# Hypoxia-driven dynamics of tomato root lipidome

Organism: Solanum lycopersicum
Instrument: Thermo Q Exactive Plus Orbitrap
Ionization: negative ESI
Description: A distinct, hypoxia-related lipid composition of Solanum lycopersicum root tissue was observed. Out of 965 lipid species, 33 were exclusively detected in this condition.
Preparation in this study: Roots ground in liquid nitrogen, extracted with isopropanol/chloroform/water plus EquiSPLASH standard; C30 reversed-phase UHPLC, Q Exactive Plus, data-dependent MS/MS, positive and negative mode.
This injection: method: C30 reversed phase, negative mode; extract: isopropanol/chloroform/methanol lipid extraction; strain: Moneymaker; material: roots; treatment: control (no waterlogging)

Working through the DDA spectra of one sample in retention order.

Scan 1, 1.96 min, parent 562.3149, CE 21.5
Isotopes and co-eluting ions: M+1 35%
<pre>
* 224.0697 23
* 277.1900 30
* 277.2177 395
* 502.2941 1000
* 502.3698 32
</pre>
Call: LPC 18:3, C26H48NO7P, [M+HCOO]-; lysophosphatidylcholine by its class-specific fragments.

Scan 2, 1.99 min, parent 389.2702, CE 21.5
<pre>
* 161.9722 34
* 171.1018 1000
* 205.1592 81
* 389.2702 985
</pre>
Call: Ion formula C24H37O4-; adduct and structure open. Estimated probability 0.97.

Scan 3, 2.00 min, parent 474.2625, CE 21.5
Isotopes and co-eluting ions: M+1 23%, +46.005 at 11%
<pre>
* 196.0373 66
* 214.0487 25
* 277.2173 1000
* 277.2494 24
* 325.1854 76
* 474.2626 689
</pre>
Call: Fragments: 277.2173 C18H29O2-, 196.0373 C5H11NO5P-. [M-H]- of LPE 18:3, C23H42NO7P (rule-based lipid annotation). The chain is known only by its carbons and double bonds.

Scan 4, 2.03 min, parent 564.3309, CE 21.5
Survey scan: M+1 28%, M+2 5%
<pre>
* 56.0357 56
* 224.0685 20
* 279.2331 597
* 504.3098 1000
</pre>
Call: Assigned ions: 504.3098 C25H47NO7P-, 279.2331 C18H31O2-. Level 3: LPC 18:2 | C26H50NO7P | [M+HCOO]-.

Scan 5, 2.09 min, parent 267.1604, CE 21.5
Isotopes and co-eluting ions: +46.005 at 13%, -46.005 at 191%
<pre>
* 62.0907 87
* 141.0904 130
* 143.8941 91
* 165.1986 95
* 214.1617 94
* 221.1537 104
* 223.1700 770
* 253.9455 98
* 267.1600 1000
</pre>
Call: Ion formula C15H23O4-; adduct and structure open. Estimated probability 0.98.

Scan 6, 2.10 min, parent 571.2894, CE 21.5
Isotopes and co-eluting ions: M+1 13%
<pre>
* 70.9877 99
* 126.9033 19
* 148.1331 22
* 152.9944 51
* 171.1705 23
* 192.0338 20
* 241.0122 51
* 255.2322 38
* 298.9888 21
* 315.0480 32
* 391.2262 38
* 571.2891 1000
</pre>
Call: Main product ions: 391.2262 C19H36O6P-, 255.2322 C16H31O2-, 241.0122 C6H10O8P-. Lipid: LPI 16:0 (C25H49O12P, [M-H]-).

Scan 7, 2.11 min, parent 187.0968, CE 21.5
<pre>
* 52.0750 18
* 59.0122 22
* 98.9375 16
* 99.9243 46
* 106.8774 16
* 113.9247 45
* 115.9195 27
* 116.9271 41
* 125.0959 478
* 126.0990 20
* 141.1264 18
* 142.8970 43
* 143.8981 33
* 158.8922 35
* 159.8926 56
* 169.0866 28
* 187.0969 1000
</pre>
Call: Unassigned.

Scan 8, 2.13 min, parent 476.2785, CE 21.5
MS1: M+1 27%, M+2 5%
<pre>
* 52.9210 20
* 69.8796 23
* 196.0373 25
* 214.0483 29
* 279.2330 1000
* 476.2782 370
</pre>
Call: Lipid: LPE 18:2 (C23H44NO7P, [M-H]-). Double-bond position and branching are not determined.

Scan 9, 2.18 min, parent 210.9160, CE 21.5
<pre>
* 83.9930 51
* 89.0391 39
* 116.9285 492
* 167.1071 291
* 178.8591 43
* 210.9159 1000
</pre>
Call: No confident match or formula.

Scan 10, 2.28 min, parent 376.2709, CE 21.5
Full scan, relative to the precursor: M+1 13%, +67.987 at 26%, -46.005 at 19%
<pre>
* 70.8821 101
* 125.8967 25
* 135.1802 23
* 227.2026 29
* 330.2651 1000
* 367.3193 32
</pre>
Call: Ion formula C19H38NO6-; adduct and structure open. Estimated probability 0.98.

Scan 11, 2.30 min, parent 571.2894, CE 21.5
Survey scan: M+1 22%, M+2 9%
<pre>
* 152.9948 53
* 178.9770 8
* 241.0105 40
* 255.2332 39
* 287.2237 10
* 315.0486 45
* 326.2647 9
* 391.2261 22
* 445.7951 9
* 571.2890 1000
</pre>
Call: Assigned ions: 315.0486 C9H16O10P-, 152.9948 C3H6O5P-. LPI 16:0, C25H49O12P, [M-H]-; lysophosphatidylinositol by its class-specific fragments.

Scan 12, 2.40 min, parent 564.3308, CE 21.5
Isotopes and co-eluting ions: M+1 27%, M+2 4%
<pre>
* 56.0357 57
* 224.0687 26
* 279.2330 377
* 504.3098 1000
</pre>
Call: lysophosphatidylcholine; LPC 18:2; C26H50NO7P; [M+HCOO]-.

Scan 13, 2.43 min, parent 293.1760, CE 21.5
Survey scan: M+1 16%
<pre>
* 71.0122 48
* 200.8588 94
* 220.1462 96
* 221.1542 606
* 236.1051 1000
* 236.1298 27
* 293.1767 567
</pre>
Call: C17H25O4-; most likely C17H26O4 as [M-H]-. No structure assigned. Estimated probability 0.98.
Candidates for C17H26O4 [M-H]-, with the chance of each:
- CC(C)(C)C1=CC(O)(CCC(=O)O)C=C(C(C)(C)C)C1=O, p=37%
- CCOC(=O)C1=CC(O)(C(C)(C)C)C(=O)C(C(C)(C)C)=C1, p=4%
- (3,5-ditert-butyl-4-hydroxyphenyl) 3-hydroxypropanoate, CC(C)(C)c1cc(OC(=O)CCO)cc(C(C)(C)C)c1O, p=4%
- something else, p=55%

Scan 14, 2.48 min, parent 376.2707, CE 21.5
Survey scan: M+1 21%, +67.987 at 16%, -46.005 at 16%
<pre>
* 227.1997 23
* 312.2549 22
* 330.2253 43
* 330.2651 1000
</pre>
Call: Ion formula C19H38NO6-; adduct and structure open. Estimated probability 1.00.

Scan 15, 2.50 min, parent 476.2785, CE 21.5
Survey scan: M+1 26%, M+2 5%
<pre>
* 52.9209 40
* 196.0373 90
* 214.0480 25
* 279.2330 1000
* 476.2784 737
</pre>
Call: C23H43NO7P-; most likely C23H44NO7P as [M-H]-. No structure assigned. Class: Glycerophospholipids. Estimated probability 1.00.

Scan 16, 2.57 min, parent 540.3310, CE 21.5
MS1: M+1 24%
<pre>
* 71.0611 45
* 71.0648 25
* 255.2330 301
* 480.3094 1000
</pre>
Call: lysophosphatidylcholine; LPC 16:0; C24H50NO7P; [M+HCOO]-. The spectrum gives chain length, not branching or attachment site.

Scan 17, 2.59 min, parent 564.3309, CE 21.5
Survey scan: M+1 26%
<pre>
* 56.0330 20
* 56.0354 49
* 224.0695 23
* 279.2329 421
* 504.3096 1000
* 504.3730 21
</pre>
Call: LPC 18:2, C26H50NO7P, [M+HCOO]-; lysophosphatidylcholine by its class-specific fragments. The chain is known only by its carbons and double bonds.

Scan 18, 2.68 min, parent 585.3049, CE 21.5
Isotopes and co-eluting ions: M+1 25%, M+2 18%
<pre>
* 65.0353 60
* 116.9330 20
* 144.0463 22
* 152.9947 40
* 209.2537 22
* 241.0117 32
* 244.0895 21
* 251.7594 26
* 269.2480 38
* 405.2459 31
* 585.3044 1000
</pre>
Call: Level 3: LPI 17:0 | C26H51O12P | [M-H]-. The spectrum gives chain length, not branching or attachment site.

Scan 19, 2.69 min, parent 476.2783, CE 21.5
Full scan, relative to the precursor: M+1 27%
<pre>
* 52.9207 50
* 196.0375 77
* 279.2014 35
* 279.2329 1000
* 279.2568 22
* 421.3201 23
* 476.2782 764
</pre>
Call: Fragment formulas: 279.2329 C18H31O2-, 196.0375 C5H11NO5P-. Level 3: LPE 18:2 | C23H44NO7P | [M-H]-.

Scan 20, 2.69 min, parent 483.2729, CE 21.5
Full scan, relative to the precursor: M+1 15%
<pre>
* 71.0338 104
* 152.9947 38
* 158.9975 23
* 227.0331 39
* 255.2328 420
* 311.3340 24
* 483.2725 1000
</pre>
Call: Level 3: LPG 16:0 | C22H45O9P | [M-H]-.

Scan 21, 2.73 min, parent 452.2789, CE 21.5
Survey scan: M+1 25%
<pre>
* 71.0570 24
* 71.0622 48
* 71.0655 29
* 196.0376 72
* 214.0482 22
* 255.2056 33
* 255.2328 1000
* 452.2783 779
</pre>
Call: Fragments are those of a lysophosphatidylethanolamine. Mass fits LPE 16:0, C21H44NO7P, as [M-H]-.

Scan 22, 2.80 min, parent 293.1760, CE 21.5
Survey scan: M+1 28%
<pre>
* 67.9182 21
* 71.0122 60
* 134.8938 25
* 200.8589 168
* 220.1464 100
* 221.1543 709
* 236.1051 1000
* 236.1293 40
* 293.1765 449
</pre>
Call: C17H25O4-; most likely C17H26O4 as [M-H]-. No structure assigned. Estimated probability 0.98.
Candidates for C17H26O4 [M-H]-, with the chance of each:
- CC(C)(C)C1=CC(O)(CCC(=O)O)C=C(C(C)(C)C)C1=O, p=37%
- CCOC(=O)C1=CC(O)(C(C)(C)C)C(=O)C(C(C)(C)C)=C1, p=4%
- (3,5-ditert-butyl-4-hydroxyphenyl) 3-hydroxypropanoate, CC(C)(C)c1cc(OC(=O)CCO)cc(C(C)(C)C)c1O, p=4%
- something else, p=55%

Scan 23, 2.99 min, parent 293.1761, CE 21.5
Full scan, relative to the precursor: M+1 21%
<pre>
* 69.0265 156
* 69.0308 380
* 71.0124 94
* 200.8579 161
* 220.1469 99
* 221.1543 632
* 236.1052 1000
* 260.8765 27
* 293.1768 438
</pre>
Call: C17H25O4-; most likely C17H26O4 as [M-H]-. No structure assigned. Estimated probability 0.96.
Candidates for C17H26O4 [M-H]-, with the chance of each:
- CC(C)(C)C1=CC(O)(CCC(=O)O)C=C(C(C)(C)C)C1=O, p=36%
- CCOC(=O)C1=CC(O)(C(C)(C)C)C(=O)C(C(C)(C)C)=C1, p=4%
- (3,5-ditert-butyl-4-hydroxyphenyl) 3-hydroxypropanoate, CC(C)(C)c1cc(OC(=O)CCO)cc(C(C)(C)C)c1O, p=4%
- something else, p=56%

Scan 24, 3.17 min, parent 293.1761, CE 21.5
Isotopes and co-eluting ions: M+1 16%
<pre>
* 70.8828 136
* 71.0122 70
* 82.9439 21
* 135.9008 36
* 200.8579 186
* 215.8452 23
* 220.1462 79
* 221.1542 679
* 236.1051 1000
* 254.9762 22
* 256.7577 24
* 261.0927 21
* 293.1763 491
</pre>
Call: C17H25O4-; most likely C17H26O4 as [M-H]-. No structure assigned. Estimated probability 0.97.
Candidates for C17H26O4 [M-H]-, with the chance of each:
- CC(C)(C)C1=CC(O)(CCC(=O)O)C=C(C(C)(C)C)C1=O, p=36%
- CCOC(=O)C1=CC(O)(C(C)(C)C)C(=O)C(C(C)(C)C)=C1, p=4%
- (3,5-ditert-butyl-4-hydroxyphenyl) 3-hydroxypropanoate, CC(C)(C)c1cc(OC(=O)CCO)cc(C(C)(C)C)c1O, p=4%
- something else, p=56%

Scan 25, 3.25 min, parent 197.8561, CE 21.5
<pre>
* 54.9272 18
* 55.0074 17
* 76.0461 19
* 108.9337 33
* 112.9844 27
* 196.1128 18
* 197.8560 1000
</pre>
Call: Unknown.

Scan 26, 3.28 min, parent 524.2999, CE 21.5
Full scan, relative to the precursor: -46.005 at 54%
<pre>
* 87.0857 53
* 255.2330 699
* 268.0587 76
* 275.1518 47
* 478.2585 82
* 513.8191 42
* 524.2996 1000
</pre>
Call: Ion formula C24H47NO9P-; adduct and structure open. Class: Glycerophospholipids. Estimated probability 0.95.

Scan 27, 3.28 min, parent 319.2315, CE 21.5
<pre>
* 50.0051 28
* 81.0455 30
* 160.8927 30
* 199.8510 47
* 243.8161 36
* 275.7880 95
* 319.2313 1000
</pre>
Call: Not annotated.

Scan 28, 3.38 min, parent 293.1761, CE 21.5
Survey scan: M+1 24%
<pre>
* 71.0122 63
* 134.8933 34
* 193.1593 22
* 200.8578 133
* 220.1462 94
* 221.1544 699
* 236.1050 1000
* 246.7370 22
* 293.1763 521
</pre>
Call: C17H25O4-; most likely C17H26O4 as [M-H]-. No structure assigned. Estimated probability 0.99.
Candidates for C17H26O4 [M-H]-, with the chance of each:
- CC(C)(C)C1=CC(O)(CCC(=O)O)C=C(C(C)(C)C)C1=O, p=37%
- CCOC(=O)C1=CC(O)(C(C)(C)C)C(=O)C(C(C)(C)C)=C1, p=4%
- (3,5-ditert-butyl-4-hydroxyphenyl) 3-hydroxypropanoate, CC(C)(C)c1cc(OC(=O)CCO)cc(C(C)(C)C)c1O, p=4%
- something else, p=55%

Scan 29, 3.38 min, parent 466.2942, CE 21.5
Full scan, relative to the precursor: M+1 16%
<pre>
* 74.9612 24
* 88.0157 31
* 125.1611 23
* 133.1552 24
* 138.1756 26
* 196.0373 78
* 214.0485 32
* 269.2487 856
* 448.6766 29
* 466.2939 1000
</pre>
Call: lysophosphatidylethanolamine; LPE 17:0; C22H46NO7P; [M-H]-.
